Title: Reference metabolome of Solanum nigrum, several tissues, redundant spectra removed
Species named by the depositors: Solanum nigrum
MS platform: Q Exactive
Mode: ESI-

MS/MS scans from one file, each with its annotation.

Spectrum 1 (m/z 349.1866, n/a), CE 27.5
picco 55.019 int. 2
picco 59.014 int. 100 C2H3O2-
picco 61.988 int. 7
picco 71.014 int. 29 C3H3O2-
picco 72.993 int. 1
picco 73.029 int. 6 C3H5O2-
picco 83.014 int. 3
picco 85.029 int. 8 C4H5O2-
picco 87.009 int. 1
picco 89.024 int. 3
picco 95.014 int. 1
picco 96.960 int. 2
picco 99.009 int. 3
picco 101.024 int. 15 C4H5O3-
picco 113.024 int. 8 C5H5O3-
picco 115.004 int. 4 C4H3O4-
picco 119.035 int. 1
picco 120.997 int. 9
picco 133.014 int. 4
picco 135.045 int. 3
picco 145.124 int. 2
picco 159.031 int. 2
picco 161.045 int. 11 C6H9O5-
picco 179.035 int. 2
picco 187.134 int. 4 C10H19O3-
picco 200.146 int. 1
picco 239.082 int. 1
picco 244.135 int. 2
picco 269.130 int. 4
picco 287.141 int. 2
picco 289.167 int. 2
picco 307.176 int. 20 C14H27O7-
picco 307.210 int. 1
picco 308.182 int. 1
picco 349.188 int. 11 C16H29O8- (precursor)
What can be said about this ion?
Likely formula C16H30O8 ([M-H]-, ion C16H29O8-). Likely class: Fatty Acyls. (p = 0.94)

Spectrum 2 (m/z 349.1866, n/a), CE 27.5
picco 55.019 int. 2 C3H3O-
picco 57.034 int. 1 C3H5O-
picco 58.006 int. 4
picco 59.014 int. 90 C2H3O2-
picco 60.017 int. 1
picco 61.988 int. 5
picco 65.053 int. 1
picco 71.014 int. 53 C3H3O2-
picco 72.017 int. 1
picco 72.993 int. 5 C2HO3-
picco 73.030 int. 1 C3H5O2-
picco 83.014 int. 4 C4H3O2-
picco 85.029 int. 9 C4H5O2-
picco 85.066 int. 1
picco 87.009 int. 2 C3H3O3-
picco 89.024 int. 46 C3H5O3-
picco 95.014 int. 5 C5H3O2-
picco 96.960 int. 1
picco 101.024 int. 34 C4H5O3-
picco 102.028 int. 1
picco 113.024 int. 20 C5H5O3-
picco 115.003 int. 2
picco 119.035 int. 24 C4H7O4-
picco 131.034 int. 1
picco 133.014 int. 3
picco 143.035 int. 2 C6H7O4-
picco 143.071 int. 3
picco 149.046 int. 2 C5H9O5-
picco 152.010 int. 1
picco 161.045 int. 3
picco 169.123 int. 19 C10H17O2-
picco 170.126 int. 1
picco 179.035 int. 1
picco 179.056 int. 3 C6H11O6-
picco 187.134 int. 4 C10H19O3-
picco 349.186 int. 100 C16H29O8- (precursor)
Annotation?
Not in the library, but it fragments like 2-(6-hydroxy-2,6-dimethylocta-2,7-dienoxy)-6-(hydroxymethyl)oxane-3,4,5-triol (C=CC(C)(O)CCC=C(C)COC1OC(CO)C(O)C(O)C1O) offset by +18.0106 = +H2O. That gives C16H29O8-. Reads as water added: a hydrated form, or a less dehydrated ion of the same compound.

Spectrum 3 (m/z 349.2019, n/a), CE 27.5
picco 55.019 int. 5 C3H3O-
picco 57.034 int. 42 C3H5O-
picco 58.006 int. 6
picco 59.014 int. 83 C2H3O2-
picco 67.019 int. 5 C4H3O-
picco 69.035 int. 4 C4H5O-
picco 71.014 int. 52 C3H3O2-
picco 71.050 int. 9 C4H7O-
picco 72.022 int. 12
picco 72.993 int. 11 C2HO3-
picco 73.029 int. 43 C3H5O2-
picco 83.014 int. 9 C4H3O2-
picco 83.050 int. 11 C5H7O-
picco 85.029 int. 62 C4H5O2-
picco 85.066 int. 5 C5H9O-
picco 87.009 int. 5 C3H3O3-
picco 87.045 int. 22 C4H7O2-
picco 95.014 int. 6 C5H3O2-
picco 99.009 int. 6 C4H3O3-
picco 101.024 int. 4 C4H5O3-
picco 101.061 int. 6 C5H9O2-
picco 109.065 int. 4 C7H9O-
picco 111.045 int. 5 C6H7O2-
picco 112.017 int. 8
picco 113.024 int. 17 C5H5O3-
picco 120.058 int. 5
picco 235.170 int. 19 C15H23O2-
picco 247.170 int. 5 C16H23O2-
picco 249.186 int. 8 C16H25O2-
picco 261.186 int. 8 C17H25O2-
picco 273.186 int. 4 C18H25O2-
picco 289.181 int. 24 C18H25O3-
picco 291.197 int. 13 C18H27O3-
picco 311.222 int. 6
picco 331.191 int. 9
picco 349.202 int. 100 C20H29O5- (precursor)
What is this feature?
Ion formula C20H29O5-; adduct and structure open. (p = 1.00)

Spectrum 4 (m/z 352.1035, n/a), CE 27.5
picco 59.014 int. 88 C2H3O2-
picco 61.988 int. 9
picco 71.014 int. 50 C3H3O2-
picco 73.029 int. 36 C3H5O2-
picco 83.014 int. 8 C4H3O2-
picco 85.029 int. 12 C4H5O2-
picco 87.009 int. 11 C3H3O3-
picco 92.051 int. 5 C6H6N-
picco 93.035 int. 9 C6H5O-
picco 101.024 int. 22 C4H5O3-
picco 113.024 int. 9 C5H5O3-
picco 115.004 int. 12 C4H3O4-
picco 116.050 int. 5 C8H6N-
picco 118.030 int. 5 C7H4NO-
picco 120.045 int. 6 C7H6NO-
picco 130.066 int. 4 C9H8N-
picco 132.045 int. 14 C8H6NO-
picco 133.014 int. 13 C4H5O5-
picco 135.045 int. 7 C8H7O2-
picco 144.045 int. 15 C9H6NO-
picco 146.025 int. 59
picco 147.033 int. 61 C8H5NO2-•
picco 148.040 int. 12 C8H6NO2-
picco 158.061 int. 6 C10H8NO-
picco 160.040 int. 79 C9H6NO2-
picco 161.045 int. 11
picco 172.040 int. 14 C10H6NO2-
picco 174.056 int. 13 C10H8NO2-
picco 179.022 int. 6
picco 180.066 int. 19 C9H10NO3-
picco 186.056 int. 7 C11H8NO2-
picco 191.056 int. 100 C7H11O6-
picco 202.051 int. 12 C11H8NO3-
picco 214.051 int. 16 C12H8NO3-
picco 292.082 int. 6
picco 352.103 int. 73 C16H18NO8- (precursor)
Identity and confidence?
Ion formula C16H18NO8-; adduct and structure open. (p = 0.96)

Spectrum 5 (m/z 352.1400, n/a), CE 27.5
picco 59.014 int. 6 C2H3O2-
picco 61.988 int. 2
picco 71.014 int. 6 C3H3O2-
picco 72.009 int. 11 C2H2NO2-
picco 74.025 int. 7 C2H4NO2-
picco 85.029 int. 2
picco 93.035 int. 20 C6H5O-
picco 101.061 int. 1
picco 102.064 int. 1
picco 106.042 int. 3
picco 107.050 int. 3
picco 108.022 int. 1
picco 111.045 int. 6 C6H7O2-
picco 115.003 int. 2
picco 119.050 int. 18 C8H7O-
picco 129.056 int. 4 C6H9O3-
picco 133.014 int. 2
picco 134.061 int. 2
picco 135.045 int. 2
picco 136.077 int. 2
picco 163.040 int. 14 C9H7O3-
picco 180.067 int. 100 C9H10NO3-
picco 181.070 int. 6
picco 191.056 int. 26 C7H11O6-
picco 222.078 int. 2
picco 231.103 int. 2
picco 247.097 int. 1
picco 248.128 int. 3
picco 264.124 int. 3
picco 292.119 int. 16
picco 293.122 int. 1
picco 310.129 int. 26
picco 311.133 int. 3
picco 339.050 int. 1
picco 352.140 int. 12 C17H22NO7- (precursor)
Which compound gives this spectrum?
Ion formula C17H22NO7-; adduct and structure open. (p = 0.97)

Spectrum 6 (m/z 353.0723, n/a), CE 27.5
picco 57.034 int. 2
picco 59.014 int. 5 C2H3O2-
picco 71.014 int. 7 C3H3O2-
picco 83.014 int. 1
picco 85.030 int. 9 C4H5O2-
picco 87.009 int. 3
picco 89.024 int. 4 C3H5O3-
picco 93.035 int. 4 C6H5O-
picco 99.009 int. 3
picco 99.045 int. 1
picco 101.024 int. 2
picco 111.009 int. 2
picco 111.045 int. 1
picco 112.988 int. 6 C4HO4-
picco 113.024 int. 1
picco 125.025 int. 1
picco 127.040 int. 2
picco 129.019 int. 5 C5H5O4-
picco 131.035 int. 1
picco 135.045 int. 2
picco 142.999 int. 2
picco 161.025 int. 2
picco 173.009 int. 3
picco 173.046 int. 4
picco 179.035 int. 2
picco 179.056 int. 2
picco 191.056 int. 100 C7H11O6-
picco 192.060 int. 5
Best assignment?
C12H17O12- fits the precursor and fragments; [M-H]- of C12H18O12. Structure not assigned.

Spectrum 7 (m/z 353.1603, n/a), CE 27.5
picco 59.014 int. 4
picco 69.982 int. 1
picco 69.986 int. 1
picco 71.014 int. 26 C3H3O2-
picco 109.066 int. 5 C7H9O-
picco 111.081 int. 3
picco 115.004 int. 11 C4H3O4-
picco 125.097 int. 1
picco 127.077 int. 20 C7H11O2-
picco 133.014 int. 1
picco 139.113 int. 1
picco 155.071 int. 3
picco 175.149 int. 1
picco 191.056 int. 3
picco 193.160 int. 3
picco 219.139 int. 3
picco 237.149 int. 100 C14H21O3-
picco 238.153 int. 9
Which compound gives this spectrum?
Likely formula C18H26O7 ([M-H]-, ion C18H25O7-). (p = 0.94)

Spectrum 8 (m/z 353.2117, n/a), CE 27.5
picco 69.916 int. 1
picco 96.960 int. 6
picco 163.113 int. 88 C11H15O-
picco 164.116 int. 5
picco 177.092 int. 70 C11H13O2-
picco 178.095 int. 5
picco 353.211 int. 100 C23H29O3- (precursor)
What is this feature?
Likely formula C23H30O3 ([M-H]-, ion C23H29O3-). (p = 1.00).
Possible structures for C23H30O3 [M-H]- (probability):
  Cc1cc(Cc2cc(C)cc(C(C)(C)C=O)c2O)c(O)c(C(C)(C)C)c1 (in silico) (0.10)
  Cc1cc(C(C)(C)C)cc(Cc2cc(C(C)(C)C)cc(C=O)c2O)c1O (0.09)
  Cc1cc(Cc2cc(C=O)cc(C(C)(C)C)c2O)c(O)c(C(C)(C)C)c1 (in silico) (0.04)
  bis(3-tert-butyl-2-hydroxy-5-methylphenyl)methanone, Cc1cc(C(=O)c2cc(C)cc(C(C)(C)C)c2O)c(O)c(C(C)(C)C)c1 (0.03)
  none of these (0.74)

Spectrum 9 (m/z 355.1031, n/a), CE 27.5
picco 55.962 int. 1
picco 59.014 int. 100 C2H3O2-
picco 61.988 int. 2
picco 71.014 int. 19 C3H3O2-
picco 72.993 int. 1
picco 73.029 int. 6 C3H5O2-
picco 78.092 int. 1
picco 83.014 int. 2
picco 83.050 int. 4 C5H7O-
picco 85.029 int. 8 C4H5O2-
picco 89.025 int. 2
picco 95.051 int. 1
picco 96.960 int. 5
picco 99.009 int. 2
picco 101.024 int. 10 C4H5O3-
picco 113.024 int. 5 C5H5O3-
picco 115.004 int. 4
picco 121.030 int. 2
picco 133.014 int. 4 C4H5O5-
picco 134.038 int. 3
picco 145.051 int. 1
picco 149.061 int. 2
picco 161.046 int. 5 C6H9O5-
picco 195.102 int. 2
picco 239.092 int. 1
picco 239.128 int. 4
picco 269.103 int. 15 C13H17O6-
picco 355.106 int. 8 C16H19O9- (precursor)
What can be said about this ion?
Likely formula C16H20O9 ([M-H]-, ion C16H19O9-). (p = 0.79)

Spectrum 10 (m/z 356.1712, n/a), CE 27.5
picco 61.988 int. 100
picco 83.014 int. 9 C4H3O2-
picco 121.030 int. 2
picco 122.037 int. 2
picco 123.045 int. 1
picco 137.061 int. 1
picco 151.040 int. 1
picco 342.112 int. 1
What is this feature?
The ion is best explained as C17H26NO7-.

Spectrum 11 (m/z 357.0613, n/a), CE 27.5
picco 59.014 int. 2
picco 71.014 int. 1
picco 83.014 int. 16 C4H3O2-
picco 121.029 int. 100 C7H5O2-
picco 122.033 int. 3
picco 122.038 int. 3
picco 123.045 int. 1
picco 136.016 int. 2
picco 137.061 int. 2
picco 147.045 int. 1
picco 151.040 int. 2
picco 161.061 int. 1
picco 165.019 int. 1
picco 180.058 int. 2
picco 181.066 int. 7 C13H9O-
picco 221.082 int. 2
picco 225.055 int. 5 C14H9O3-
picco 313.072 int. 8 C17H13O6-
picco 314.074 int. 1
picco 342.111 int. 2
picco 357.062 int. 38 C18H13O8- (precursor)
Identity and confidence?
Likely formula C18H14O8 ([M-H]-, ion C18H13O8-). (p = 0.96).
Possible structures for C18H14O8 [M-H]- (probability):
  4-[2-(4-carboxybenzoyl)oxyethoxycarbonyl]benzoic acid, O=C(O)c1ccc(C(=O)OCCOC(=O)c2ccc(C(=O)O)cc2)cc1 (0.30)
  3-[2-(3-carboxybenzoyl)oxyethoxycarbonyl]benzoic acid, O=C(O)c1cccc(C(=O)OCCOC(=O)c2cccc(C(=O)O)c2)c1 (0.05)
  none of these (0.65)

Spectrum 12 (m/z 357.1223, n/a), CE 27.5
picco 55.019 int. 1
picco 59.014 int. 3 C2H3O2-
picco 71.014 int. 5 C3H3O2-
picco 73.030 int. 1
picco 79.957 int. 2
picco 80.965 int. 1
picco 83.014 int. 9 C4H3O2-
picco 85.029 int. 1
picco 96.960 int. 69 HO4S-
picco 101.025 int. 2
picco 115.004 int. 1
picco 121.029 int. 1
picco 122.038 int. 2
picco 122.975 int. 1
picco 133.014 int. 1
picco 133.029 int. 1
picco 135.045 int. 2
picco 137.061 int. 2
picco 138.970 int. 1
picco 147.045 int. 1
picco 150.970 int. 1
picco 151.040 int. 1
picco 168.006 int. 1
picco 179.034 int. 1
picco 180.981 int. 1
picco 221.080 int. 1
picco 241.002 int. 3
picco 241.144 int. 1
picco 342.109 int. 1
picco 357.122 int. 100 C13H25O9S- (precursor)
What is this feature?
Likely formula C13H26O9S ([M-H]-, ion C13H25O9S-). (p = 0.97)

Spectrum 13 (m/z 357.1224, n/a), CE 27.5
picco 59.014 int. 2
picco 71.014 int. 5 C3H3O2-
picco 73.029 int. 1
picco 79.957 int. 2
picco 80.965 int. 2
picco 83.014 int. 1
picco 85.030 int. 1
picco 96.960 int. 72 HO4S-
picco 101.024 int. 1
picco 115.004 int. 2
picco 122.976 int. 1
picco 133.014 int. 1
picco 138.971 int. 1
picco 150.971 int. 1
picco 153.128 int. 1
picco 180.981 int. 1
picco 241.003 int. 3 C6H9O8S-
picco 241.144 int. 32
picco 242.148 int. 3
picco 357.122 int. 100 C13H25O9S- (precursor)
What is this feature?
Likely formula C13H26O9S ([M-H]-, ion C13H25O9S-). (p = 0.97)

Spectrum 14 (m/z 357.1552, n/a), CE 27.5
picco 57.034 int. 7 C3H5O-
picco 59.014 int. 84 C2H3O2-
picco 61.988 int. 5
picco 69.035 int. 10 C4H5O-
picco 71.014 int. 52 C3H3O2-
picco 71.050 int. 4 C4H7O-
picco 73.029 int. 7 C3H5O2-
picco 83.014 int. 25 C4H3O2-
picco 85.030 int. 12 C4H5O2-
picco 89.024 int. 26 C3H5O3-
picco 93.034 int. 13 C6H5O-
picco 97.066 int. 6 C6H9O-
picco 101.024 int. 17 C4H5O3-
picco 111.045 int. 5 C6H7O2-
picco 113.024 int. 13 C5H5O3-
picco 115.004 int. 8 C4H3O4-
picco 119.035 int. 12 C4H7O4-
picco 121.029 int. 4 C7H5O2-
picco 122.037 int. 5
picco 130.088 int. 5
picco 133.014 int. 8 C4H5O5-
picco 137.024 int. 4 C7H5O3-
picco 137.061 int. 4 C8H9O2-
picco 139.113 int. 15 C9H15O-
picco 155.035 int. 5 C7H7O4-
picco 161.046 int. 9 C6H9O5-
picco 173.046 int. 8 C7H9O5-
picco 177.092 int. 7 C11H13O2-
picco 183.102 int. 100 C10H15O3-
picco 184.106 int. 7
picco 197.118 int. 10 C11H17O3-
picco 241.109 int. 8 C12H17O5-
picco 269.114 int. 4
picco 314.135 int. 6
picco 342.110 int. 4
picco 357.154 int. 11 C17H25O8- (precursor)
What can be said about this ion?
Likely formula C17H26O8 ([M-H]-, ion C17H25O8-). (p = 0.92)

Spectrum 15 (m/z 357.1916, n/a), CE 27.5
picco 55.019 int. 1
picco 59.014 int. 100 C2H3O2-
picco 60.017 int. 1
picco 71.014 int. 8 C3H3O2-
picco 73.029 int. 2
picco 83.014 int. 11 C4H3O2-
picco 85.029 int. 3
picco 89.024 int. 2
picco 99.009 int. 1
picco 101.024 int. 4
picco 113.025 int. 3
picco 121.030 int. 2
picco 122.038 int. 3
picco 136.017 int. 1
picco 137.061 int. 2
picco 151.040 int. 1
picco 159.031 int. 1
picco 161.046 int. 4
picco 161.060 int. 1
picco 221.082 int. 1
picco 315.181 int. 2
picco 342.109 int. 1
What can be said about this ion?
Likely formula C18H30O7 ([M-H]-, ion C18H29O7-). (p = 0.95)

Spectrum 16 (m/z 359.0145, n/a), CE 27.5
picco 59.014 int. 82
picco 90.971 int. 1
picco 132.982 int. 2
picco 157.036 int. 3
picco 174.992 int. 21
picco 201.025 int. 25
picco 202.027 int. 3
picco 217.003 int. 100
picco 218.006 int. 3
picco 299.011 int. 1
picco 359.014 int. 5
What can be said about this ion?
Not annotated.

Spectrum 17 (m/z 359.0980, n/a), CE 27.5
picco 59.014 int. 1
picco 71.014 int. 1
picco 95.014 int. 3
picco 96.960 int. 3
picco 123.009 int. 37
picco 124.012 int. 1
picco 138.032 int. 50 C7H6O3-•
picco 139.035 int. 3
picco 153.056 int. 18 C8H9O3-
picco 154.059 int. 1
picco 166.998 int. 10
picco 182.022 int. 36 C8H6O5-•
picco 183.025 int. 3
picco 197.045 int. 100 C9H9O5-
picco 198.049 int. 5
picco 359.100 int. 5 C15H19O10- (precursor)
Which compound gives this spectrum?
Likely formula C15H20O10 ([M-H]-, ion C15H19O10-). (p = 0.99)

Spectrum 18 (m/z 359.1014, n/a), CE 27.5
picco 59.014 int. 4 C2H3O2-
picco 69.880 int. 2
picco 71.014 int. 6 C3H3O2-
picco 79.957 int. 2
picco 80.965 int. 2
picco 85.030 int. 1
picco 96.960 int. 79 HO4S-
picco 101.024 int. 2
picco 115.004 int. 3 C4H3O4-
picco 122.975 int. 1
picco 132.030 int. 1
picco 133.015 int. 2
picco 135.045 int. 3
picco 138.971 int. 1
picco 139.112 int. 2
picco 150.970 int. 2
picco 152.048 int. 1
picco 178.027 int. 1
picco 179.034 int. 1
picco 180.981 int. 1
picco 181.123 int. 1
picco 183.102 int. 2
picco 196.037 int. 3
picco 241.002 int. 3 C6H9O8S-
picco 243.123 int. 12
picco 359.101 int. 100 C12H23O10S- (precursor)
Identity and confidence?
Likely formula C12H24O10S ([M-H]-, ion C12H23O10S-). (p = 0.93)
